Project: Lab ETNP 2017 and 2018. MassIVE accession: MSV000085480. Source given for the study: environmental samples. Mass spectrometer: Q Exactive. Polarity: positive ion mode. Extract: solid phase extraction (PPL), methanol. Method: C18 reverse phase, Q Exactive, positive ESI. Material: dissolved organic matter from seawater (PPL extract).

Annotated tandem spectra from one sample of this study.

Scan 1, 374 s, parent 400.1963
strong (>30%): 204.1747 [C14H22N+] 287.1280 [C17H19O4+] 305.1381 [C17H21O5+] 333.1321 347.1483 [C19H23O6+] 365.1591 [C19H25O7+]
medium (5-30%): 199.1119 [C14H15O+] 215.1067 [C14H15O2+] 217.1223 [C14H17O2+] 231.1010 245.1173 259.0973 259.1328 [C16H19O3+] 273.1110 277.1071 277.1425 291.1229 [C16H19O5+] 305.1013 [C16H17O6+] 315.1226 [C18H19O5+] 319.1533 [C18H23O5+] 323.1119 [C16H19O7+] 323.1501 [C17H23O6+] 337.1273 337.1638 [C18H25O6+] 351.1434 [C18H23O7+] 359.1465 365.1213 383.1728
Call: The ion is C19H30NO8+. Confidence 1.00.

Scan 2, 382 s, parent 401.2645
strong (>30%): 100.1121 [C6H14N+] 210.1490 [C12H20NO2+]
medium (5-30%): 111.0441 [C6H7O2+] 128.0706 [C6H10NO2+] 182.1540 [C11H20NO+] 227.1755 [C12H23N2O2+] 228.1596 [C12H22NO3+] 242.1751 [C13H24NO3+] 259.2017 [C13H27N2O3+] 337.2123 [C18H29N2O4+] 369.2386 [C19H33N2O5+] 401.2646 [precursor]
weak (<5%): 83.0857 100.0757 115.0753 129.0546 140.0706 [C7H10NO2+] 143.0703 147.1168 192.1380 209.1649
Call: Likely formula C20H36N2O6 ([M+H]+, ion C20H37N2O6+). Class: Fatty Acyls. Confidence 1.00.
Candidates for C20H36N2O6 [M+H]+, with the chance of each: COC(=O)CCCCC(=O)NCCCCCCNC(=O)CCCCC(=O)OC (0.24); O=C(O)CCCCCC(=O)NCCCCCCNC(=O)CCCCCC(=O)O (0.03); not listed (0.73)

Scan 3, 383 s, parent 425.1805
strong (>30%): 171.1171 [C13H15+] 177.0909 [C11H13O2+] 185.0964 [C13H13O+] 213.0906 [C14H13O2+] 215.1079 227.1071 [C15H15O2+] 229.1229 [C15H17O2+] 231.1019 [C14H15O3+] 241.1219 [C16H17O2+] 245.1181 [C15H17O3+] 255.1019 269.1183 273.1131 [C16H17O4+] 287.1277 [C17H19O4+] 301.1434 [C18H21O4+] 305.1380 [C17H21O5+] 315.1224 [C18H19O5+] 329.1386 [C19H21O5+] 333.1334 [C18H21O6+] 347.1113 347.1508 361.1671 365.1608 [C19H25O7+] 375.1440 [C20H23O7+] 389.1599 [C21H25O7+] 393.1572 407.1726 425.1818 [precursor]
Call: The ion is C21H29O9+. Confidence 1.00.

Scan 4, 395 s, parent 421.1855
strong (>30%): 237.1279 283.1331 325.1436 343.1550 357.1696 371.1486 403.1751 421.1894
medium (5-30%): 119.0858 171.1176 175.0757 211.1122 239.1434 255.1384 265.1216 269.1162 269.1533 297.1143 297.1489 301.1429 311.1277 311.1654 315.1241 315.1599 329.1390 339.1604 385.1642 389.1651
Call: No confident match or formula.

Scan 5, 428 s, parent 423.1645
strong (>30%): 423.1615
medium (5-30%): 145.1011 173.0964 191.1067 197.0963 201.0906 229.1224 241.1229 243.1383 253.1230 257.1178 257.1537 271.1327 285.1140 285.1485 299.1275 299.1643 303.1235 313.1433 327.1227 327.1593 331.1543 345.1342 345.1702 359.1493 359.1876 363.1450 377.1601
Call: Unknown.

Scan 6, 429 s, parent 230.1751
strong (>30%): 170.1540 [C10H20NO+] 198.1489 [C11H20NO2+]
medium (5-30%): 88.1122 [C5H14N+] 111.0440 [C6H7O2+]
weak (<5%): 85.0649 [C5H9O+] 115.0754 129.0546 180.1388 230.1743 [precursor]
Call: Likely formula C12H23NO3 ([M+H]+, ion C12H24NO3+). Class: Fatty Acyls. Confidence 1.00.

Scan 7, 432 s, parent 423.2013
strong (>30%): 173.0960 [C12H13O+] 177.0912 [C11H13O2+] 185.0957 [C13H13O+] 187.1117 [C13H15O+] 199.1118 [C14H15O+] 213.1276 [C15H17O+] 229.1224 [C15H17O2+] 231.1014 [C14H15O3+] 239.1059 241.1223 [C16H17O2+] 243.1380 [C16H19O2+] 253.1228 257.1176 [C16H17O3+] 267.1378 271.1332 [C17H19O3+] 285.1123 285.1479 [C18H21O3+] 289.1428 [C17H21O4+] 299.1277 303.1581 313.1082 313.1429 [C19H21O4+] 327.1587 [C20H23O4+] 331.1164 331.1552 [C19H23O5+] 345.1695 [C20H25O5+] 373.1653 [C21H25O6+] 423.2046 [precursor]
Call: The ion is C22H31O8+. Confidence 0.93.

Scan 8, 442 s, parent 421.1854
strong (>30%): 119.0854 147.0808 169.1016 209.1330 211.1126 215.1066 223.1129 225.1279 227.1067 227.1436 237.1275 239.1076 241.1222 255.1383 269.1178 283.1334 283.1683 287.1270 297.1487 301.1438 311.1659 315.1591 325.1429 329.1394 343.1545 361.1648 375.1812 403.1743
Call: Not annotated.

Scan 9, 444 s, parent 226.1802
strong (>30%): 163.1481 [C12H19+] 180.1747 [C12H22N+] 226.1803 [precursor]
medium (5-30%): 79.0545 [C6H7+] 81.0701 [C6H9+] 83.0857 [C6H11+] 84.9597 93.0701 [C7H9+] 95.0855 [C7H11+] 97.0649 [C6H9O+] 97.1013 [C7H13+] 100.0757 [C5H10NO+] 107.0857 [C8H11+] 110.0962 [C7H12N+] 111.0806 [C7H11O+] 114.0914 [C6H12NO+] 121.1011 [C9H13+] 124.1118 [C8H14N+] 135.1169 [C10H15+] 138.1279 [C9H16N+] 143.9969 162.0076 173.1327 [C13H17+] 181.1586 [C12H21O+] 198.1858 208.1705 [C13H22NO+]
weak (<5%): 109.1009 [C8H13+] 125.0961 [C8H13O+]
Call: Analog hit: Brassylic acid | O=C(O)CCCCCCCCCCCC(=O)O | [M+H-H2O]+ | delta -0.9840 | +HN -O. (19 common, 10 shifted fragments) Ion formula C13H24NO2+. Treat the relationship as a lead only.

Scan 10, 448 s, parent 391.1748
strong (>30%): 149.0235 [C8H5O3+]
medium (5-30%): 167.0340 [C8H7O4+] 313.1422 391.1783 [precursor]
weak (<5%): 171.0806 171.1164 183.1161 211.1121 213.1279 225.1284 229.1225 239.1437 243.1383 253.1230 257.1539 267.1398 271.1332 [C17H19O3+] 281.1542 285.1486 295.1324 299.1282 327.1601 331.1537 341.1385 345.1706 359.1487 373.1649 373.2043
Call: Likely formula C21H26O7 ([M+H]+, ion C21H27O7+). Confidence 0.79.

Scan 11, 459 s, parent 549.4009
strong (>30%): 549.4016 [precursor]
medium (5-30%): 158.0923 [C6H12N3O2+] 175.1196 [C6H15N4O2+]
weak (<5%): 112.0873 [C5H10N3+] 116.0704 [C5H10NO2+] 173.0970 [C12H13O+] 185.0964 [C13H13O+] 237.0883 332.1266 496.3506 531.3901 [C30H51N4O4+] 542.5349
Call: [M+H]+ of C30H52N4O5: Arg-UDCA, CC(CCC(=O)NC(CCCNC(=N)N)C(=O)O)C1CCC2C3C(O)CC4CC(O)CCC4(C)C3CCC12C, or an isomer much like it. Confidence 0.95.
Candidates for C30H52N4O5 [M+H]+, with the chance of each: Arg-UDCA, CC(CCC(=O)NC(CCCNC(=N)N)C(=O)O)C1CCC2C3C(O)CC4CC(O)CCC4(C)C3CCC12C (0.33); Arg-DCA, CC(CCC(=O)NC(CCCNC(=N)N)C(=O)O)C1CCC2C3CCC4CC(O)CCC4(C)C3CC(O)C12C (0.15); not listed (0.52)

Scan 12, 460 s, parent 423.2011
strong (>30%): 83.0493 [C5H7O+] 109.0650 [C7H9O+] 133.1010 [C10H13+] 173.0963 [C12H13O+] 197.0959 [C14H13O+] 199.1114 [C14H15O+] 211.1123 [C15H15O+] 225.0917 [C15H13O2+] 229.1221 [C15H17O2+] 239.1069 241.1226 [C16H17O2+] 243.1017 [C15H15O3+] 253.1220 267.1380 271.1326 [C17H19O3+] 285.1494 [C18H21O3+] 299.1284 299.1650 [C19H23O3+] 303.1600 [C18H23O4+] 309.1493 [C20H21O3+] 313.1088 313.1437 [C19H21O4+] 327.1599 [C20H23O4+] 331.1555 341.1384 [C20H21O5+] 345.1695 [C20H25O5+] 373.1644 [C21H25O6+] 391.1789
Call: Likely formula C22H30O8 ([M+H]+, ion C22H31O8+). Confidence 0.91.

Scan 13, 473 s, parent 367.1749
strong (>30%): 367.1735 [precursor]
medium (5-30%): 173.0960 [C12H13O+] 183.1174 [C14H15+] 187.1122 [C13H15O+] 215.1073 [C14H15O2+] 229.1226 [C15H17O2+] 243.1385 [C16H19O2+] 247.1334 [C15H19O3+] 257.1181 [C16H17O3+] 261.1499 271.1345 275.1287 [C16H19O4+] 289.1438 [C17H21O4+] 303.1608 317.1395 [C18H21O5+] 335.1504 [C18H23O6+] 349.1623
weak (<5%): 109.0648 [C7H9O+] 119.0857 [C9H11+] 157.1012 [C12H13+] 161.0960 [C11H13O+] 173.1324 [C13H17+] 177.0908 [C11H13O2+] 191.1068 [C12H15O2+] 201.1268 [C14H17O+] 205.1223 [C13H17O2+] 233.1159 307.1542 [C17H23O5+]
Call: Likely formula C19H26O7 ([M+H]+, ion C19H27O7+). Confidence 0.92.

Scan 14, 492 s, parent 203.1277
strong (>30%): 83.0857 [C6H11+] 111.0805 [C7H11O+] 139.0753 [C8H11O2+] 157.0860 [C8H13O3+] 189.1121 [C9H17O4+]
medium (5-30%): 93.0700 [C7H9+] 129.0909 [C7H13O2+] 139.0519 143.1067 [C8H15O2+] 148.0568
weak (<5%): 79.0543 95.0854 97.0650 121.0649 125.0963 [C8H13O+] 132.0438
Call: Likely formula C10H18O4 ([M+H]+, ion C10H19O4+). Class: Fatty Acyls. Confidence 0.99.
Candidates for C10H18O4 [M+H]+, with the chance of each: 8-ethoxy-8-oxooctanoic acid, CCOC(=O)CCCCCCC(=O)O (0.18); Dimethyl suberate, COC(=O)CCCCCCC(=O)OC (0.13); Sebacic acid, O=C(O)CCCCCCCCC(=O)O (0.09); COC(=O)CCCCCCCC(=O)O (0.08); not listed (0.52)

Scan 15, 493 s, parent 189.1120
strong (>30%): 83.0857 [C6H11+] 111.0805 [C7H11O+] 189.1122 [precursor]
medium (5-30%): 129.0909 [C7H13O2+] 139.0754 [C8H11O2+] 143.1068 [C8H15O2+] 157.0860 [C8H13O3+]
weak (<5%): 93.0699 [C7H9+] 95.0856 97.0649 121.0649 125.0964 175.0968
Call: The ion is C9H17O4+. Confidence 1.00.

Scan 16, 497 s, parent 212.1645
strong (>30%): 81.0701 [C6H9+] 83.0857 [C6H11+] 88.9527 149.1326 [C11H17+] 166.1591 [C11H20N+] 212.1646 [precursor]
medium (5-30%): 79.0543 [C6H7+] 86.0604 [C4H8NO+] 93.0699 [C7H9+] 95.0856 [C7H11+] 97.0648 [C6H9O+] 100.0758 [C5H10NO+] 106.9632 107.0856 [C8H11+] 109.1011 [C8H13+] 110.0965 [C7H12N+] 111.0805 [C7H11O+] 114.0912 [C6H12NO+] 121.1012 [C9H13+] 123.1171 [C9H15+] 135.1166 [C10H15+] 147.9895 159.1169 [C12H15+] 167.1431 [C11H19O+] 184.1696 [C11H22NO+] 194.1538 [C12H20NO+]
weak (<5%): 96.0809 [C6H10N+] 124.1118 [C8H14N+]
Call: The ion is C12H22NO2+. Confidence 1.00.

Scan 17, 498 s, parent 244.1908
strong (>30%): 212.1645 [C12H22NO2+]
medium (5-30%): 81.0700 [C6H9+] 83.0857 [C6H11+] 93.0699 [C7H9+] 107.0855 [C8H11+] 149.1325 [C11H17+] 159.1169 [C12H15+] 166.1591 [C11H20N+] 167.1431 [C11H19O+] 184.1696 [C11H22NO+]
weak (<5%): 95.0855 97.0648 109.1012 111.0804 121.1011 [C9H13+] 135.1167 177.1274 [C12H17O+] 194.1539 [C12H20NO+] 195.1380 244.1903 [precursor]
Call: Likely formula C13H25NO3 ([M+H]+, ion C13H26NO3+). Confidence 1.00.

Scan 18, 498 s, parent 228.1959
strong (>30%): 81.0701 [C6H9+] 83.0857 [C6H11+] 95.0856 [C7H11+] 109.1012 [C8H13+] 175.1482 [C13H19+]
medium (5-30%): 79.0545 [C6H7+] 85.0649 [C5H9O+] 93.0699 [C7H9+] 97.0649 [C6H9O+] 97.1012 [C7H13+] 100.1121 [C6H14N+] 101.1154 105.0700 [C8H9+] 107.0856 [C8H11+] 111.0804 [C7H11O+] 119.0857 [C9H11+] 123.1167 [C9H15+] 133.1013 [C10H13+] 135.1165 [C10H15+] 137.0961 147.1167 [C11H15+] 149.1325 [C11H17+] 151.1480 [C11H19+] 193.1588 [C13H21O+] 210.1680 211.1695 [C13H23O2+] 228.1967 [precursor]
weak (<5%): 91.0541 [C7H7+]
Call: The ion is C13H26NO2+. Confidence 1.00.

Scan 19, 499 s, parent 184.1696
strong (>30%): 184.1696 [precursor]
medium (5-30%): 83.0856 [C6H11+] 101.9842 114.0916 [C6H12NO+] 119.9949 142.0499 149.1327 [C11H17+] 167.1433 [C11H19O+]
weak (<5%): 82.0734 86.0603 [C4H8NO+] 86.0969 [C5H12N+] 93.0698 [C7H9+] 96.0808 [C6H10N+] 97.0650 [C6H9O+] 97.1012 [C7H13+] 107.0855 [C8H11+] 109.1007 [C8H13+] 121.1011 [C9H13+] 124.0758 138.0053 152.0704 166.0858 173.2021
Call: The ion is C11H22NO+. Confidence 1.00.
Candidates for C11H23NO2 [M+H-H2O]+, with the chance of each: 3-hydroxyundecanamide, CCCCCCCCC(O)CC(N)=O (0.18); not listed (0.82)

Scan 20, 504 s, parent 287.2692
strong (>30%): 226.2167 [C14H28NO+]
medium (5-30%): 270.2430 [C16H32NO2+] 287.2694 [precursor]
weak (<5%): 88.0758
Call: Likely formula C16H34N2O2 ([M+H]+, ion C16H35N2O2+). Confidence 0.99.
Candidates for C16H34N2O2 [M+H]+, with the chance of each: N-[2-(2-hydroxyethylamino)ethyl]dodecanamide, CCCCCCCCCCCC(=O)NCCNCCO (0.23); not listed (0.77)

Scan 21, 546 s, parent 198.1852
strong (>30%): 83.0856 [C6H11+] 91.0543 [C7H7+] 97.1011 [C7H13+] 115.9640 163.1479 [C12H19+] 198.1850 [precursor]
medium (5-30%): 81.0700 [C6H9+] 86.0603 [C4H8NO+] 95.0857 [C7H11+] 97.0647 [C6H9O+] 97.9913 100.0757 [C5H10NO+] 107.0856 [C8H11+] 109.1015 [C8H13+] 111.0804 [C7H11O+] 114.0913 [C6H12NO+] 116.0018 121.1012 [C9H13+] 126.9550 128.1071 [C7H14NO+] 133.9753 139.1114 [C9H15O+] 142.1221 [C8H16NO+] 151.9784 181.1587 [C12H21O+]
weak (<5%): 85.0650 [C5H9O+] 106.0650 123.1178 [C9H15+]
Call: The ion is C12H24NO+. Confidence 0.99.

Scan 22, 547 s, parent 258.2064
strong (>30%): 226.1800 [C13H24NO2+]
medium (5-30%): 81.0699 [C6H9+] 83.0856 [C6H11+] 95.0854 [C7H11+] 97.1011 [C7H13+] 107.0854 [C8H11+] 121.1011 [C9H13+] 163.1480 [C12H19+] 173.1324 [C13H17+] 180.1745 [C12H22N+] 181.1584 [C12H21O+] 208.1693 [C13H22NO+]
weak (<5%): 93.0698 [C7H9+] 97.0647 109.1011 111.0803 124.1119 125.0960 131.0854 135.1166 191.1429 198.1850 [C12H24NO+] 258.2061 [precursor]
Call: The ion is C14H28NO3+. Confidence 1.00.
